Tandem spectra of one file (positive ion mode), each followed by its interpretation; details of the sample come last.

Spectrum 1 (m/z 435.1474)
127.0382 6 C6H7O3+
203.0529 26 C6H12NaO6+
255.0838 100 C10H16NaO6+ (C6H12O6 lost)
256.0875 10
273.0948 83 C10H18NaO7+ (C6H10O5 lost)
274.0985 8
289.0615 4
435.1483 76 precursor
What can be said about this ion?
Likely formula C16H28O12 ([M+Na]+, ion C16H28NaO12+). Retention 1.3 min.

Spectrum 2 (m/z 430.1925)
97.0285 56 C5H5O2+
99.0443 17 C5H7O2+
109.0287 34 C6H5O2+
127.0396 44 C6H7O3+
145.0496 34 C6H9O4+
203.0538 7
233.1028 100 C10H17O6+ (C6H15NO6 lost)
234.1053 11
273.0942 9
331.0695 8
What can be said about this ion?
Likely formula C16H28O12 ([M+NH4]+, ion C16H32NO12+). Likely class: Organooxygen compounds. Retention 1.4 min.
Candidates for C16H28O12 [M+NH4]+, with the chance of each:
CC(C)C(=O)OCC1OC(OC2OC(CO)C(O)C(O)C2O)C(O)C(O)C1O 0.12
CC(C)C(=O)OC1C(OC2OC(CO)C(O)C(O)C2O)OC(CO)C(O)C1O 0.10
CC(C)C(=O)OCC1(OC2OC(CO)C(O)C(O)C2O)OC(CO)C(O)C1O 0.08
CC(C)C(=O)OC1C(CO)OC(OC2(CO)OC(CO)C(O)C2O)C(O)C1O 0.08
CCCC(=O)OCC1OC(OC2(CO)OC(CO)C(O)C2O)C(O)C(O)C1O 0.08
other 0.54

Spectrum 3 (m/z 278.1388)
84.0447 11 C4H6NO+ (C11H14O3 lost)
120.0814 57 C8H10N+ (C7H10O4 lost)
152.1071 100 C9H14NO+ (C6H6O3 lost)
153.1086 8
154.1237 13 C9H16NO+ (C6H4O3 lost)
164.9837 9
178.1193 10
186.0923 10 C12H12NO+ (C3H8O3 lost)
231.1144 12
278.1400 67 precursor
Annotation?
Ion formula C15H20NO4+; adduct and structure open. Retention 1.7 min.

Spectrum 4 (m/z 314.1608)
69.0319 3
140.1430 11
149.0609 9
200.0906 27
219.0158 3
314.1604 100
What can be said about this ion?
Not annotated. Retention 1.7 min.

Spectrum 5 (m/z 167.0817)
81.0348 14
84.9593 14
107.0604 12 C6H7N2+ (C2H4O2 lost)
108.0687 42 C6H8N2+•
109.0293 20 C6H5O2+ (C2H6N2 lost)
121.0762 100 C7H9N2+ (CH2O2 lost)
122.0833 48 C7H10N2+•
126.0313 14
132.0086 13
167.0826 21 precursor
Which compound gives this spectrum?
Likely formula C8H10N2O2 ([M+H]+, ion C8H11N2O2+). Retention 2.1 min.

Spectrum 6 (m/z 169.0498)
81.0338 100 C5H5O+ (C3H4O3 lost)
95.0498 20 C6H7O+ (C2H2O3 lost)
107.0601 18
108.0192 17
108.0683 33
109.0285 78 C6H5O2+ (C2H4O2 lost)
121.0762 64
122.0834 32
126.0319 85 C6H6O3+•
167.0832 11
What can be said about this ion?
Likely formula C8H8O4 ([M+H]+, ion C8H9O4+). Likely class: Phenols. Retention 2.1 min.

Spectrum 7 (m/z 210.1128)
96.0445 100 C5H6NO+ (C6H10O2 lost)
97.0490 5
110.0596 6 C6H8NO+ (C5H8O2 lost)
147.0922 6
162.0553 20 C9H8NO2+ (C2H8O lost)
193.0955 5
210.1133 37 precursor
What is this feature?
Likely formula C11H15NO3 ([M+H]+, ion C11H16NO3+). Retention 2.5 min.

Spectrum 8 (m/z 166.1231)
84.9592 6
91.0547 5 C7H7+ (C3H9NO lost)
96.0438 100 C5H6NO+ (C5H10 lost)
97.0488 6
103.0568 7
120.0802 17 C8H10N+ (C2H6O lost)
121.0781 6
149.1094 5
150.1157 9
166.1234 17 precursor
Annotation?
Ion formula C10H16NO+; adduct and structure open. Retention 2.6 min.

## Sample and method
Source given for the study: food metagenome
Instrument: maXis
Study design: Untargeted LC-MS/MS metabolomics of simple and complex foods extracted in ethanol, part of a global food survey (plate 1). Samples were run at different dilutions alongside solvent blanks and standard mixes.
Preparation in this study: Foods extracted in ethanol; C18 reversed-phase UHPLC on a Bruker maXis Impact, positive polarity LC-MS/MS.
Extract: ethanol
Method: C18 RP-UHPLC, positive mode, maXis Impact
Material: food
Dose: 1x dilution
Dataset: FOOD Project - Plate 1
Keywords: Global FoodOmics, plate_1, simple and complex
